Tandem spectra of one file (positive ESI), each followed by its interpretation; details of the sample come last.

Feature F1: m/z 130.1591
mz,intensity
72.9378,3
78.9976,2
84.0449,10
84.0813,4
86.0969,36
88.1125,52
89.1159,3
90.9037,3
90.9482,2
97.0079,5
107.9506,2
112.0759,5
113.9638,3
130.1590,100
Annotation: The ion is C8H20N+. Eluted at 0.4 min.
Assigned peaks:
86.0969 C5H12N+ (C3H8 lost)
88.1125 C5H14N+ (C3H6 lost)
130.1590 C8H20N+ precursor

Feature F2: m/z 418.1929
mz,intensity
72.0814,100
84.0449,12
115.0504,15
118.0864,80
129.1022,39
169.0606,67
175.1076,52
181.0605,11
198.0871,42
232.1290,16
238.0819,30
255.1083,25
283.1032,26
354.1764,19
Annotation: Ion C16H28N5O8+, likely [M+H]+ of C16H27N5O8; structure open. Eluted at 0.4 min.
Assigned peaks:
72.0814 C4H10N+
84.0449 C4H6NO+
115.0504 C4H7N2O2+
118.0864 C5H12NO2+
129.1022 C6H13N2O+
169.0606 C7H9N2O3+
175.1076 C7H15N2O3+
181.0605 C8H9N2O3+
198.0871 C8H12N3O3+
232.1290 C9H18N3O4+
238.0819 C10H12N3O4+
283.1032 C11H15N4O5+
354.1764 C15H24N5O5+ (CH2O2 + H2O lost)
Structure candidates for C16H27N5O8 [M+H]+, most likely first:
CC(C)C(NC(=O)CNC(=O)CNC(=O)CNC(=O)C(N)CCC(=O)O)C(=O)O (in silico): 0.21
other: 0.79

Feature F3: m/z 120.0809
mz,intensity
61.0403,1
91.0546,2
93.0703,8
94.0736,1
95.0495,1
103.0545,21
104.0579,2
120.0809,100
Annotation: The ion is C8H10N+. Eluted at 0.5 min.
Assigned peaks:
91.0546 C7H7+ (CH3N lost)
93.0703 C7H9+ (HCN lost)
103.0545 C8H7+ (NH3 lost)
120.0809 C8H10N+ precursor

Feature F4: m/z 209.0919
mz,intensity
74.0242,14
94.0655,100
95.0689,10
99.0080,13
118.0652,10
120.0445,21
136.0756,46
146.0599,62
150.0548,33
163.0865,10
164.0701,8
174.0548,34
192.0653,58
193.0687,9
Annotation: Neutral formula C10H12N2O3 ([M+H]+); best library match Kynurenine, SMILES O=C(O)C(N)CC(=O)c1ccccc1N. Eluted at 0.5 min.
Assigned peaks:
74.0242 C2H4NO2+
94.0655 C6H8N+ (*c1ccccc1N)
99.0080 C4H3O3+
118.0652 C8H8N+ (C2H5NO3 lost)
120.0445 C7H6NO+ (*C(=O)c1ccccc1N)
136.0756 C8H10NO+ (*CC(=O)c1ccccc1N)
146.0599 C9H8NO+ (CH5NO2 lost)
150.0548 C8H8NO2+ (C2H5NO lost)
163.0865 C9H11N2O+ (CH2O2 lost)
164.0701 C9H10NO2+ (CH3NO lost)
174.0548 C10H8NO2+ (H2O + NH3 lost)
192.0653 C10H10NO3+ (NH3 lost)

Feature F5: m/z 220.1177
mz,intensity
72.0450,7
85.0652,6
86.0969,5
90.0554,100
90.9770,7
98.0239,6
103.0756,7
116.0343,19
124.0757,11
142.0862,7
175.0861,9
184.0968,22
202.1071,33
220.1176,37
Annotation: C9H17NO5, seen as [M+H]+. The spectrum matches pantothenic acid, CC(C)(CO)C(O)C(=O)NCCC(=O)O (MSI level 2). Belongs to Organooxygen compounds. Eluted at 0.6 min.
Assigned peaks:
72.0450 C3H6NO+
85.0652 C5H9O+
86.0969 C5H12N+
90.0554 C3H8NO2+
98.0239 C4H4NO2+
103.0756 C5H11O2+ (*C(O)C(C)(C)CO)
116.0343 C4H6NO3+ (*C(=O)NCCC(=O)O)
124.0757 C7H10NO+ (C2H8O4 lost)
142.0862 C7H12NO2+ (C2H6O3 lost)
184.0968 C9H14NO3+ (2 H2O lost)
202.1071 C9H16NO4+ (H2O lost)
220.1176 C9H18NO5+ precursor

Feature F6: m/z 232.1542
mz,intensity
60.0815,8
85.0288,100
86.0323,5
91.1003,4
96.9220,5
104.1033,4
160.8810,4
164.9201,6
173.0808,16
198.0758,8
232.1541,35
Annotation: CAR 4:0, C11H21NO4, [M+H]+; acylcarnitine by its class-specific fragments. Eluted at 0.6 min.
Assigned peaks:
60.0815 C3H10N+
85.0288 C4H5O2+
173.0808 C8H13O4+ (C3H9N lost)
232.1541 C11H22NO4+ precursor

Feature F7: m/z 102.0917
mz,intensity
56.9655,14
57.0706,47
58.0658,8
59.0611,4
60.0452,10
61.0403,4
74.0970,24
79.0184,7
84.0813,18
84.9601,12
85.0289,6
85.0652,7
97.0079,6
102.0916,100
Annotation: The ion is C5H12NO+. Eluted at 0.7 min.
Assigned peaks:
57.0706 C4H9+ (CH3NO lost)
58.0658 C3H8N+ (C2H4O lost)
60.0452 C2H6NO+ (C3H6 lost)
74.0970 C4H12N+ (CO lost)
84.0813 C5H10N+ (H2O lost)
85.0652 C5H9O+ (NH3 lost)
102.0916 C5H12NO+ precursor

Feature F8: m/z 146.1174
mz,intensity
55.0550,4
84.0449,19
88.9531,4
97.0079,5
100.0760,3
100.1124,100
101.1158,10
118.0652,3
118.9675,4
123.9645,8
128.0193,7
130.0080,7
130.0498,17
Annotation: The ion is C7H16NO2+. Eluted at 0.7 min.
Assigned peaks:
84.0449 C4H6NO+ (C3H10O lost)
100.1124 C6H14N+ (CH2O2 lost)

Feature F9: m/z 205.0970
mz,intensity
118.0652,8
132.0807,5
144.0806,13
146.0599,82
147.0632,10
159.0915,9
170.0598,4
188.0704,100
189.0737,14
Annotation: C11H12N2O2, seen as [M+H]+. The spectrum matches Tryptophan, NC(Cc1c[nH]c2ccccc12)C(=O)O (MSI level 2). Ambiguous: O=C(O)CNCc1c[nH]c2ccccc12 fits too. Eluted at 1.0 min.
Assigned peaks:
118.0652 C8H8N+ (C3H5NO2 lost)
132.0807 C9H10N+ (C2H3NO2 lost)
144.0806 C10H10N+ (CH3NO2 lost)
146.0599 C9H8NO+ (C2H5NO lost)
159.0915 C10H11N2+ (CH2O2 lost)
170.0598 C11H8NO+ (H2O + NH3 lost)
188.0704 C11H10NO2+ (NH3 lost)

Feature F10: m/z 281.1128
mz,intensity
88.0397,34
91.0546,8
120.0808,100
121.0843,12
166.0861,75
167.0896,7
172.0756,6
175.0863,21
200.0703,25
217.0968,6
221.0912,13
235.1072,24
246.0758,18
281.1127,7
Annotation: [M+H]+ of Asp-Phe (C13H16N2O5); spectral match. NC(CC(=O)O)C(=O)NC(Cc1ccccc1)C(=O)O. Eluted at 1.1 min.
Assigned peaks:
88.0397 C3H6NO2+
91.0546 C7H7+ benzyl/tropylium
120.0808 C8H10N+ phenylalanine immonium
166.0861 C9H12NO2+ (*NC(Cc1ccccc1)C(=O)O)
172.0756 C11H10NO+
175.0863 C10H11N2O+
200.0703 C12H10NO2+ (CH7NO3 lost)
217.0968 C12H13N2O2+ (CH2O2 + H2O lost)
221.0912 C11H13N2O3+ (*C(N)C(=O)NC(Cc1ccccc1)C(=O)O)
235.1072 C12H15N2O3+ (CH2O2 lost)
246.0758 C13H12NO4+ (H2O + NH3 lost)
281.1127 C13H17N2O5+ precursor

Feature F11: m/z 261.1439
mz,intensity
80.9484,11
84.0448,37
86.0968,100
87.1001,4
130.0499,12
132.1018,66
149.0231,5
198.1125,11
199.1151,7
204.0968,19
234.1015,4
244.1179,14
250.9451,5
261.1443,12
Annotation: Putatively gamma-Glutamylleucine (C11H20N2O5, [M+H]+): CC(C)CC(NC(=O)CCC(N)C(=O)O)C(=O)O Isomers are not excluded. Eluted at 1.1 min.
Assigned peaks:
84.0448 C4H6NO+
86.0968 C5H12N+
130.0499 C5H8NO3+
132.1018 C6H14NO2+
198.1125 C10H16NO3+ (CH5NO2 lost)
244.1179 C11H18NO5+ (NH3 lost)
261.1443 C11H21N2O5+ precursor

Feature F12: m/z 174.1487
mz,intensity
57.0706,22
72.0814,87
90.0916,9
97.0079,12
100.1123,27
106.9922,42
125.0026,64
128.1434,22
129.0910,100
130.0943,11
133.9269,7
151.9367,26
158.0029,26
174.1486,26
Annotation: Ion C9H20NO2+, likely [M+H]+ of C9H19NO2; structure open. Eluted at 1.1 min.
Assigned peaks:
57.0706 C4H9+
72.0814 C4H10N+
90.0916 C4H12NO+ (C5H8O lost)
100.1123 C6H14N+ (C3H6O2 lost)
128.1434 C8H18N+ (CH2O2 lost)
129.0910 C7H13O2+ (C2H7N lost)
174.1486 C9H20NO2+ precursor

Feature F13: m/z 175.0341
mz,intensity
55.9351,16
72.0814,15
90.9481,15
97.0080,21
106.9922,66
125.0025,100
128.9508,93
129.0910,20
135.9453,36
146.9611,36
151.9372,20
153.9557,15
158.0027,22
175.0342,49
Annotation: Not annotated. Eluted at 1.3 min.

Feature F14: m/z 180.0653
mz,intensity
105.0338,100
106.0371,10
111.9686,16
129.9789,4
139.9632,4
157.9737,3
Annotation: The ion is C9H10NO3+. Likely class: Benzene and substituted derivatives. Eluted at 1.6 min.
Assigned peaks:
105.0338 C7H5O+ (C2H5NO2 lost)

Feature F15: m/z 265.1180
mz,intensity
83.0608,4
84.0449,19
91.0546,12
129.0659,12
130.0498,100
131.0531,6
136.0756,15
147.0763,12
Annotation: Neutral formula C13H16N2O4 ([M+H]+); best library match Phenylacetylglutamine, SMILES NC(=O)CCC(NC(=O)Cc1ccccc1)C(=O)O. Compound class: Organic acids and derivatives / Carboxylic acids and derivatives. Eluted at 1.9 min.
Assigned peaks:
83.0608 C4H7N2+
84.0449 C4H6NO+
91.0546 C7H7+ benzyl/tropylium
129.0659 C5H9N2O2+
130.0498 C5H8NO3+ (*C(CCC(N)=O)C(=O)O)
136.0756 C8H10NO+ (*NC(=O)Cc1ccccc1)
147.0763 C5H11N2O3+ (*NC(CCC(N)=O)C(=O)O)

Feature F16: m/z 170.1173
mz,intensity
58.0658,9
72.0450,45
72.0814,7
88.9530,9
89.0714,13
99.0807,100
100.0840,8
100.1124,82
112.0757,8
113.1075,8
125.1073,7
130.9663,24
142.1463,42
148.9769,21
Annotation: Ion C9H16NO2+, likely [M+H]+ of C9H15NO2; structure open. Eluted at 2.0 min.
Assigned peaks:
58.0658 C3H8N+
72.0450 C3H6NO+ (C6H10O lost)
72.0814 C4H10N+ (C5H6O2 lost)
99.0807 C6H11O+ (C3H5NO lost)
100.1124 C6H14N+ (C3H2O2 lost)
112.0757 C6H10NO+ (C3H6O lost)
Structure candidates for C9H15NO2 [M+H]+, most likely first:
Diacetone acrylamide, C=CC(=O)NC(C)(C)CC(C)=O: 0.24
N-prop-2-enoylhexanamide, C=CC(=O)NC(=O)CCCCC: 0.05
other: 0.71

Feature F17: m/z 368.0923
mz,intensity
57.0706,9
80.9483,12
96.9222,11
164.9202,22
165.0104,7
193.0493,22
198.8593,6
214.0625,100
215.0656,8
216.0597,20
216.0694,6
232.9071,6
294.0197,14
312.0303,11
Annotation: Unknown. Eluted at 2.0 min.

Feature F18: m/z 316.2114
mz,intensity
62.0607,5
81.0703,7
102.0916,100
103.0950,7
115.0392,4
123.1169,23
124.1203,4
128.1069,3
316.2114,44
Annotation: Ion C16H30NO5+, likely [M+H]+ of C16H29NO5; structure open. Eluted at 2.1 min.
Assigned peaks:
62.0607 C2H8NO+
81.0703 C6H9+
102.0916 C5H12NO+
123.1169 C9H15+
316.2114 C16H30NO5+ precursor
Structure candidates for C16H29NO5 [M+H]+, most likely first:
COC(=O)CCC(=O)OCCN1C(C)(C)CC(O)CC1(C)C: 0.11
CC1(C)CC(OC(=O)CCCC(=O)O)CC(C)(C)N1CCO (in silico): 0.03
COC(=O)CCC(=O)OC1CC(C)(C)N(CCO)C(C)(C)C1 (in silico): 0.03
other: 0.83

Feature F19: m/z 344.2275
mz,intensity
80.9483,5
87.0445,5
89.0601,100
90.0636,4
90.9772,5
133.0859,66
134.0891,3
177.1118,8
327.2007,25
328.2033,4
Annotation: heptaethylene glycol, OCCOCCOCCOCCOCCOCCOCCO; C14H30O8, [M+NH4]+. No standard was run. Likely class: Organooxygen compounds. Eluted at 2.2 min.
Assigned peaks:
87.0445 C4H7O2+
89.0601 C4H9O2+ (*CCOCCO)
133.0859 C6H13O3+ (*CCOCCOCCO)
177.1118 C8H17O4+ (*CCOCCOCCOCCO)
327.2007 C14H31O8+ (NH3 lost)
Structure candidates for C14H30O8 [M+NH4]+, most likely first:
heptaethylene glycol, OCCOCCOCCOCCOCCOCCOCCO: 0.96
other: 0.04

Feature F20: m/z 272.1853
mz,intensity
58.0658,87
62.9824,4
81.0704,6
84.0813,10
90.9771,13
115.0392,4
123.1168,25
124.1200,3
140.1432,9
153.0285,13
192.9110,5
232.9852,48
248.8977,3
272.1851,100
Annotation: Ion C14H26NO4+, likely [M+H]+ of C14H25NO4; structure open. Eluted at 2.2 min.
Assigned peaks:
58.0658 C3H8N+
81.0704 C6H9+
84.0813 C5H10N+
115.0392 C5H7O3+
123.1168 C9H15+
140.1432 C9H18N+
272.1851 C14H26NO4+ precursor
Structure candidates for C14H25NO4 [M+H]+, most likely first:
CC1(C)CC(OC(=O)CCCC(=O)O)CC(C)(C)N1: 0.40
COC(=O)CCC(=O)OC1CC(C)(C)NC(C)(C)C1: 0.32
CC(CC(=O)OC1CC(C)(C)NC(C)(C)C1)C(=O)O: 0.08
other: 0.20

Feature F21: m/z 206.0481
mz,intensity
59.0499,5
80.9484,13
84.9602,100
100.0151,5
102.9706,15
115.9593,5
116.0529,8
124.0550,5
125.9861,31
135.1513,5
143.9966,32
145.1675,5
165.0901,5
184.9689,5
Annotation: Unknown. Eluted at 2.2 min.

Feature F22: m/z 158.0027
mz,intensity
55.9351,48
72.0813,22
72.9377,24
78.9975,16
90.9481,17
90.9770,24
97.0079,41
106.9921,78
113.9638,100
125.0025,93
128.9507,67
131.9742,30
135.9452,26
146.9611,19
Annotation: Unassigned. Eluted at 2.4 min.

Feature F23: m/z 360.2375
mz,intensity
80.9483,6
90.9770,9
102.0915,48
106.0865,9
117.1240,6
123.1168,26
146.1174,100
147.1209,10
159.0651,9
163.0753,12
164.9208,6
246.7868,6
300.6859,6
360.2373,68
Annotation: Ion C18H34NO6+, likely [M+H]+ of C18H33NO6; structure open. Eluted at 2.4 min.
Assigned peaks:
102.0915 C5H12NO+
106.0865 C4H12NO2+
123.1168 C9H15+
146.1174 C7H16NO2+
159.0651 C7H11O4+
163.0753 C10H11O2+
360.2373 C18H34NO6+ precursor
Structure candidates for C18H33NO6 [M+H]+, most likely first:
COC(=O)CCC(=O)OC1CC(C)(C)N(OCC(C)(C)O)C(C)(C)C1: 0.04
CC(C)(O)CON1C(C)(C)CC(OC(=O)CCCC(=O)O)CC1(C)C: 0.03
CC1(C)CC(O)CC(C)(C)N1CCOCCOC(=O)CCCC(=O)O (in silico): 0.03
other: 0.90

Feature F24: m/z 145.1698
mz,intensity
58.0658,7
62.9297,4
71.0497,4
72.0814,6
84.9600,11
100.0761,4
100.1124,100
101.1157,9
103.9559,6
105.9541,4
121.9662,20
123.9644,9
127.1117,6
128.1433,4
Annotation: Ion C8H21N2+, likely [M+H]+ of C8H20N2; structure open. Likely class: Organonitrogen compounds. Eluted at 2.5 min.
Assigned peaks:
58.0658 C3H8N+ (C5H13N lost)
72.0814 C4H10N+ (C4H11N lost)
100.1124 C6H14N+ (C2H7N lost)
128.1433 C8H18N+ (NH3 lost)
Structure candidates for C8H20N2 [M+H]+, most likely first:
N,N'-diethylbutane-1,4-diamine, CCNCCCCNCC: 0.28
other: 0.72

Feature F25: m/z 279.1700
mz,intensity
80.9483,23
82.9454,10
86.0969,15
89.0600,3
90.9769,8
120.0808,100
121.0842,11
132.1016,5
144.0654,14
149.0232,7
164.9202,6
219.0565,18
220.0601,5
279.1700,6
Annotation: Ion C15H23N2O3+, likely [M+H]+ of C15H22N2O3; structure open. Likely class: Carboxylic acids and derivatives. Eluted at 2.6 min.
Assigned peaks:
86.0969 C5H12N+
120.0808 C8H10N+
132.1016 C6H14NO2+
144.0654 C6H10NO3+
149.0232 C8H5O3+
279.1700 C15H23N2O3+ precursor

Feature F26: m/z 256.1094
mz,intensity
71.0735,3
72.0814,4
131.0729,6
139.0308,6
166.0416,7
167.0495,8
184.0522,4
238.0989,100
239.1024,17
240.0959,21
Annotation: C13H18ClNO2, [M+H]+: Radafaxine or an isomer (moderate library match). CC1NC(C)(C)COC1(O)c1cccc(Cl)c1 Could also be hydroxybupropion (CC(NC(C)(C)CO)C(=O)c1cccc(Cl)c1). Eluted at 2.7 min.
Assigned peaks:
72.0814 C4H10N+
139.0308 C8H8Cl+
166.0416 C9H9ClN+ (C4H10O2 lost)
184.0522 C9H11ClNO+ (C4H8O lost)
238.0989 C13H17ClNO+ (H2O lost)

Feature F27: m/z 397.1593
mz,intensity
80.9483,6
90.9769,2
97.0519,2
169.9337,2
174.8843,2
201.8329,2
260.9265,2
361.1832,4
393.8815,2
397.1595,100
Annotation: No confident match or formula. Eluted at 2.7 min.

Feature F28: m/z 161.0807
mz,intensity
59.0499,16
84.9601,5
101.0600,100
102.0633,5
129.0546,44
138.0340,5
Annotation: Ion C7H13O4+, likely [M+H]+ of C7H12O4; structure open. Eluted at 2.7 min.
Assigned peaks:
59.0499 C3H7O+
101.0600 C5H9O2+ (C2H4O2 lost)
129.0546 C6H9O3+ (CH4O lost)
Structure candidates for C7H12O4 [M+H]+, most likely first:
Dimethyl glutarate, COC(=O)CCCC(=O)OC: 0.37
Methyl hexanedioate, COC(=O)CCCCC(=O)O: 0.04
dimethyl 2-methylbutanedioate, COC(=O)CC(C)C(=O)OC: 0.03
other: 0.56

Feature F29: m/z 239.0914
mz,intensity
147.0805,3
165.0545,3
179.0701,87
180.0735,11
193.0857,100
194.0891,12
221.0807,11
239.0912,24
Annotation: Ion C12H15O5+, likely [M+H]+ of C12H14O5; structure open. Eluted at 2.8 min.
Assigned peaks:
179.0701 C10H11O3+ (C2H4O2 lost)
193.0857 C11H13O3+ (CH2O2 lost)
221.0807 C12H13O4+ (H2O lost)
239.0912 C12H15O5+ precursor
Structure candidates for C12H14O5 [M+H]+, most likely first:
3-carboxy-4-methyl-5-propylene-2-furanpropanoic acid, CC=Cc1oc(CCC(=O)O)c(C(=O)O)c1C: 0.40
3,4-dimethyl-5-carboxyethyl-2-furanacrylic acid, Cc1c(C=CC(=O)O)oc(CCC(=O)O)c1C: 0.05
other: 0.55

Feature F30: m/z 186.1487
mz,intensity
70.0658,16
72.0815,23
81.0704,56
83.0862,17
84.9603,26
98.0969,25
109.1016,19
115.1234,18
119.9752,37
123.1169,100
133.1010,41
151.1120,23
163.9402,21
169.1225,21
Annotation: The ion is C10H20NO2+. Eluted at 2.8 min.
Assigned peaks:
81.0704 C6H9+
83.0862 C6H11+
109.1016 C8H13+ (C2H7NO2 lost)
123.1169 C9H15+ (CH5NO2 lost)
133.1010 C10H13+ (2 H2O + NH3 lost)
151.1120 C10H15O+ (H2O + NH3 lost)
169.1225 C10H17O2+ (NH3 lost)

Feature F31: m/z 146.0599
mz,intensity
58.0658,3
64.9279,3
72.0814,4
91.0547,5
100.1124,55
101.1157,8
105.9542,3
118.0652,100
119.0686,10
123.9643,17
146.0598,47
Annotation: The ion is C9H8NO+. Likely class: Indoles and derivatives. Eluted at 2.9 min.
Assigned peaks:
91.0547 C7H7+ (C2HNO lost)
118.0652 C8H8N+ (CO lost)
146.0598 C9H8NO+ precursor

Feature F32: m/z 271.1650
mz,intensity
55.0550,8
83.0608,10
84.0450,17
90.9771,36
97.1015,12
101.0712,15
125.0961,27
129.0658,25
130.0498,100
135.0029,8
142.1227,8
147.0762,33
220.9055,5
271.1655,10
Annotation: FA 8:1 amide of glutamine, C13H22N2O4, [M+H]+ (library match). The chain is known only by its carbons and double bonds. Eluted at 3.0 min.
Assigned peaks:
55.0550 C4H7+
83.0608 C4H7N2+
84.0450 C4H6NO+
97.1015 C7H13+
101.0712 C4H9N2O+
125.0961 C8H13O+
129.0658 C5H9N2O2+
130.0498 C5H8NO3+
142.1227 C8H16NO+
147.0762 C5H11N2O3+
271.1655 C13H23N2O4+ precursor

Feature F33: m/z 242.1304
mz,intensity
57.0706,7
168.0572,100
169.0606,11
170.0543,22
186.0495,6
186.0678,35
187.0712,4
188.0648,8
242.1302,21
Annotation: threo-Dihydrobupropion, CC(NC(C)(C)C)C(O)c1cccc(Cl)c1; C13H20ClNO, [M+H]+. No standard was run. Eluted at 3.0 min.
Assigned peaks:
57.0706 C4H9+ (*C(C)(C)C)
168.0572 C9H11ClN+ (C4H10O lost)
186.0678 C9H13ClNO+ (*NC(C)C(O)c1cccc(Cl)c1)
242.1302 C13H21ClNO+ precursor
Structure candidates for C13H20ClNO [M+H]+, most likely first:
threo-Dihydrobupropion, CC(NC(C)(C)C)C(O)c1cccc(Cl)c1: 0.96
other: 0.04

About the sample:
Organism: Homo sapiens
Mass spectrometer: Q Exactive
Material: blood plasma
Study: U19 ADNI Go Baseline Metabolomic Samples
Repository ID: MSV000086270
